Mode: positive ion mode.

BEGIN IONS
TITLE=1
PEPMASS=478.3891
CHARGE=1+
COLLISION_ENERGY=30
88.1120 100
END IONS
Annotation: Ion formula C29H52NO4+; adduct and structure open. Elutes at 19.3 min.
Peak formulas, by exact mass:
  m/z 88.1120 C5H14N+

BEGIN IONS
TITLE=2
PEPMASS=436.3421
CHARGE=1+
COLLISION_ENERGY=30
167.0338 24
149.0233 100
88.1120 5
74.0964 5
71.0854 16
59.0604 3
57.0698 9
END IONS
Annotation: C26H46NO4+; most likely C26H42O4 as [M+NH4]+. No structure assigned. Class: Benzene and substituted derivatives. Elutes at 19.3 min.
Peak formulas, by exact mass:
  m/z 167.0338 C8H7O4+
  m/z 149.0233 C8H5O3+
  m/z 71.0854 C5H11+
  m/z 57.0698 C4H9+

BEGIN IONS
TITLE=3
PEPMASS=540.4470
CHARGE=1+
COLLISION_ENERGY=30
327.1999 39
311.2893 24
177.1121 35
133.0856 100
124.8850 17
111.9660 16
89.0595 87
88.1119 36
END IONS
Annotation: Ion formula C28H62NO8+; adduct and structure open. Class: Organooxygen compounds. Elutes at 19.3 min.
Peak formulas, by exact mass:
  m/z 327.1999 C14H31O8+

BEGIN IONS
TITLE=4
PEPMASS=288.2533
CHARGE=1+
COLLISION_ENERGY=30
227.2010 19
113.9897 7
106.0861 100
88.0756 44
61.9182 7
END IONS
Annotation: Lauryl diethanolamide, CCCCCCCCCCCC(=O)N(CCO)CCO or a close isomer (C16H33NO3, [M+H]+). Class: Fatty Acyls. Elutes at 19.3 min.
Peak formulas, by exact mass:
  m/z 227.2010 C14H27O2+ (loss of C2H7NO)
  m/z 106.0861 C4H12NO2+
  m/z 88.0756 C4H10NO+
Ranked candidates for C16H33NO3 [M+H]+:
  Lauryl diethanolamide, CCCCCCCCCCCC(=O)N(CCO)CCO, p=0.16
  not listed, p=0.84

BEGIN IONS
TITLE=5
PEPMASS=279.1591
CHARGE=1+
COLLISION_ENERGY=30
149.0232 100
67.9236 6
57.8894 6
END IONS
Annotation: Ion formula C16H23O4+; adduct and structure open. Elutes at 19.3 min.
Peak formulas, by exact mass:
  m/z 149.0232 C8H5O3+
Ranked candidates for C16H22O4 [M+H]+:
  Dibutyl phthalate, CCCCOC(=O)c1ccccc1C(=O)OCCCC, p=0.26
  Diisobutyl phthalate, CC(C)COC(=O)c1ccccc1C(=O)OCC(C)C, p=0.06
  Octyl hydrogen phthalate, CCCCCCCCOC(=O)c1ccccc1C(=O)O, p=0.05
  not listed, p=0.63

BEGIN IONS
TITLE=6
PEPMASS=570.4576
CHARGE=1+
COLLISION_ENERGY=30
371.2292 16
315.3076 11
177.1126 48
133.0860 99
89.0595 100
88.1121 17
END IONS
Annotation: C29H64NO9+; most likely C29H60O9 as [M+NH4]+. No structure assigned. Class: Organooxygen compounds. Elutes at 19.4 min.
Peak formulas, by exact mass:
  m/z 177.1126 C8H17O4+
  m/z 133.0860 C6H13O3+
  m/z 89.0595 C4H9O2+
Ranked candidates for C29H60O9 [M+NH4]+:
  CCCCCCCCCCCC(C)OCCOCCOCCOCCOCCOCCOCCOCCO, p=0.26
  CCCCCCCCCCCCCOCCOCCOCCOCCOCCOCCOCCOCCO, p=0.14
  CCCCCCCCCCC(CC)OCCOCCOCCOCCOCCOCCOCCOCCO (in silico), p=0.04
  CCCCCCC(CCCCCC)OCCOCCOCCOCCOCCOCCOCCOCCO (in silico), p=0.03
  not listed, p=0.53

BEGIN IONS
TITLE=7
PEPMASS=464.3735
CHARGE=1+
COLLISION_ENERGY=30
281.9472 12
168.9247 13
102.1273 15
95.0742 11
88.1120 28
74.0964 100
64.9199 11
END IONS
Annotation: Ion formula C28H50NO4+; adduct and structure open. Elutes at 19.4 min.
Peak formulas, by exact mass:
  m/z 102.1273 C6H16N+
  m/z 88.1120 C5H14N+
  m/z 74.0964 C4H12N+

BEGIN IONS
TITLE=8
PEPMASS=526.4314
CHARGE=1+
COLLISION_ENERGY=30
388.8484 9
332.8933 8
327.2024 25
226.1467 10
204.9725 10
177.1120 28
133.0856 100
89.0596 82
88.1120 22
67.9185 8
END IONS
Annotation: Ion formula C27H60NO8+; adduct and structure open. Class: Organooxygen compounds. Elutes at 19.3 min.

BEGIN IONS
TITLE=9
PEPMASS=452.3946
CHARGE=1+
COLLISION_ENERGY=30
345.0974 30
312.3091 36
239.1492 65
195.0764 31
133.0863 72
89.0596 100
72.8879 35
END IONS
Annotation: C24H54NO6+; most likely C24H50O6 as [M+NH4]+. No structure assigned. Class: Organooxygen compounds. Elutes at 19.3 min.
Peak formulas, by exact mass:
  m/z 239.1492 C10H23O6+
Ranked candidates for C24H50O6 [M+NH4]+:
  CCCCCCCCCCCCCCOCCOCCOCCOCCOCCO, p=0.30
  CCCCCCCCCCCCC(C)OCCOCCOCCOCCOCCO (in silico), p=0.06
  CCCCCCCCCCCC(CC)OCCOCCOCCOCCOCCO (in silico), p=0.03
  not listed, p=0.61

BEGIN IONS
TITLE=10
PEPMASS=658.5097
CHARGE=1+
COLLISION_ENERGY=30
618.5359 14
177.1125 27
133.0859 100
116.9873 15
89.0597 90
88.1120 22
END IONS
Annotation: Ion formula C33H72NO11+; adduct and structure open. Class: Organooxygen compounds. Elutes at 19.3 min.
Peak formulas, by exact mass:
  m/z 177.1125 C8H17O4+
  m/z 133.0859 C6H13O3+
  m/z 89.0597 C4H9O2+

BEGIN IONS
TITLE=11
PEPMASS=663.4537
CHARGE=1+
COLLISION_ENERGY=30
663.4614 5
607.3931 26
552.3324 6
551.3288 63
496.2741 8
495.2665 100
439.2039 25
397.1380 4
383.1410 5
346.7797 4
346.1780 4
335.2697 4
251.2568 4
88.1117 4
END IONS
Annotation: Putatively Tris(2,4-di-tert-butylphenyl)phosphate (C42H63O4P, [M+H]+): CC(C)(C)c1ccc(OP(=O)(Oc2ccc(C(C)(C)C)cc2C(C)(C)C)Oc2ccc(C(C)(C)C)cc2C(C)(C)C)c(C(C)(C)C)c1. Belongs to Organic acids and derivatives > Organic phosphoric acids and derivatives. Elutes at 19.3 min.
Peak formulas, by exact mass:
  m/z 551.3288 C34H48O4P+
  m/z 495.2665 C30H40O4P+
  m/z 439.2039 C26H32O4P+
  m/z 383.1410 C22H24O4P+

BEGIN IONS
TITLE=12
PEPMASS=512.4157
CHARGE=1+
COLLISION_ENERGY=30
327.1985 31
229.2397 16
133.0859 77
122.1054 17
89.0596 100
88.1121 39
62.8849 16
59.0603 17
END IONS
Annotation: Ion formula C26H58NO8+; adduct and structure open. Class: Organooxygen compounds. Elutes at 19.3 min.
Peak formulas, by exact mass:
  m/z 133.0859 C6H13O3+
  m/z 89.0596 C4H9O2+

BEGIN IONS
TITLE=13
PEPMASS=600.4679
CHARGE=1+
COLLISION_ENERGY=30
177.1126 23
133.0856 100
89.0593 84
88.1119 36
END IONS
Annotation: Ion formula C30H66NO10+; adduct and structure open. Class: Organooxygen compounds. Elutes at 19.3 min.
Peak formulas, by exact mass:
  m/z 177.1126 C8H17O4+
  m/z 133.0856 C6H13O3+
  m/z 89.0593 C4H9O2+

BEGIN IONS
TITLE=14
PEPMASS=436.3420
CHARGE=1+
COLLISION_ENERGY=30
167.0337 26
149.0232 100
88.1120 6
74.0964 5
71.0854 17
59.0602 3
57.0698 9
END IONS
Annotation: C26H46NO4+; most likely C26H42O4 as [M+NH4]+. No structure assigned. Class: Benzene and substituted derivatives. Elutes at 19.2 min.
Peak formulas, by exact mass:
  m/z 167.0337 C8H7O4+
  m/z 149.0232 C8H5O3+
  m/z 71.0854 C5H11+
  m/z 57.0698 C4H9+

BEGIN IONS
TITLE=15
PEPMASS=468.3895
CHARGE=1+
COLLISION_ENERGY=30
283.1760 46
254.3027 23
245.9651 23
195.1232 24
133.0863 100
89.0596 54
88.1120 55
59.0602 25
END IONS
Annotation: Ion formula C24H54NO7+; adduct and structure open. Class: Organooxygen compounds. Elutes at 19.3 min.
Peak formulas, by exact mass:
  m/z 195.1232 C8H19O5+

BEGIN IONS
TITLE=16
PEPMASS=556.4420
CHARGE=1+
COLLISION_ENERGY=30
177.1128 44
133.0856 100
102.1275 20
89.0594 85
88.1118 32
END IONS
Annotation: Ion formula C28H62NO9+; adduct and structure open. Class: Organooxygen compounds. Elutes at 19.3 min.
Peak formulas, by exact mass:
  m/z 177.1128 C8H17O4+
  m/z 133.0856 C6H13O3+
  m/z 89.0594 C4H9O2+

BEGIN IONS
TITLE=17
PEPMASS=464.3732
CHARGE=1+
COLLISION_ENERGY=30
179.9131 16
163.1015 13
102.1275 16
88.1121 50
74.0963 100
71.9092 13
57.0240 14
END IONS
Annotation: Ion formula C28H50NO4+; adduct and structure open. Elutes at 19.3 min.
Peak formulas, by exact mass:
  m/z 102.1275 C6H16N+
  m/z 88.1121 C5H14N+
  m/z 74.0963 C4H12N+

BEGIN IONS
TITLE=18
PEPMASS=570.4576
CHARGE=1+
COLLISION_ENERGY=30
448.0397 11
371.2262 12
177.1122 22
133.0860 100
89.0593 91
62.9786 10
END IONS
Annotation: C29H64NO9+; most likely C29H60O9 as [M+NH4]+. No structure assigned. Class: Organooxygen compounds. Elutes at 19.3 min.
Peak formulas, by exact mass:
  m/z 371.2262 C16H35O9+
  m/z 177.1122 C8H17O4+
  m/z 133.0860 C6H13O3+
  m/z 89.0593 C4H9O2+
Ranked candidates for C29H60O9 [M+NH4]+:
  CCCCCCCCCCCC(C)OCCOCCOCCOCCOCCOCCOCCOCCO, p=0.26
  CCCCCCCCCCCCCOCCOCCOCCOCCOCCOCCOCCOCCO, p=0.14
  CCCCCCCCCCC(CC)OCCOCCOCCOCCOCCOCCOCCOCCO (in silico), p=0.04
  CCCCCCC(CCCCCC)OCCOCCOCCOCCOCCOCCOCCOCCO (in silico), p=0.03
  not listed, p=0.53

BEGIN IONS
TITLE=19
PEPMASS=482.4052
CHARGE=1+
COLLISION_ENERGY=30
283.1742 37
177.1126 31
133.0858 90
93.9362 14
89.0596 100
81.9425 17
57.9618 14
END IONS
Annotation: C25H56NO7+; most likely C25H52O7 as [M+NH4]+. No structure assigned. Class: Organooxygen compounds. Elutes at 19.3 min.
Peak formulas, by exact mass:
  m/z 283.1742 C12H27O7+
Ranked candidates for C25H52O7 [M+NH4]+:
  CCCCCCCCCCCCCOCCOCCOCCOCCOCCOCCO, p=0.28
  CCCCCCCCCCCC(C)OCCOCCOCCOCCOCCOCCO (in silico), p=0.06
  not listed, p=0.66

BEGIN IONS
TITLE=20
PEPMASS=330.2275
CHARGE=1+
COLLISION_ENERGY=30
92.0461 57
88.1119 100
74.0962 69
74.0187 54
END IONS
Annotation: Ion formula C17H32NO5+; adduct and structure open. Elutes at 19.3 min.
Peak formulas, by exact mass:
  m/z 88.1119 C5H14N+
  m/z 74.0962 C4H12N+

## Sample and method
Organism or sample type: Caenorhabditis elegans
Instrument: Thermo Orbitrap ID-X Tribrid
Study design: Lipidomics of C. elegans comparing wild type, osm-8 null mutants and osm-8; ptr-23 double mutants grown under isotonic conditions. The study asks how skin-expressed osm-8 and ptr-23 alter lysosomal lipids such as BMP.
Time: day 1 adult
Genotype: osm-8(dr170) mutant
Medium: NGM plates with OP50, 51 mM NaCl
Method: positive mode lipidomics, C18
Material: whole worms (day 1 adults)
Dataset: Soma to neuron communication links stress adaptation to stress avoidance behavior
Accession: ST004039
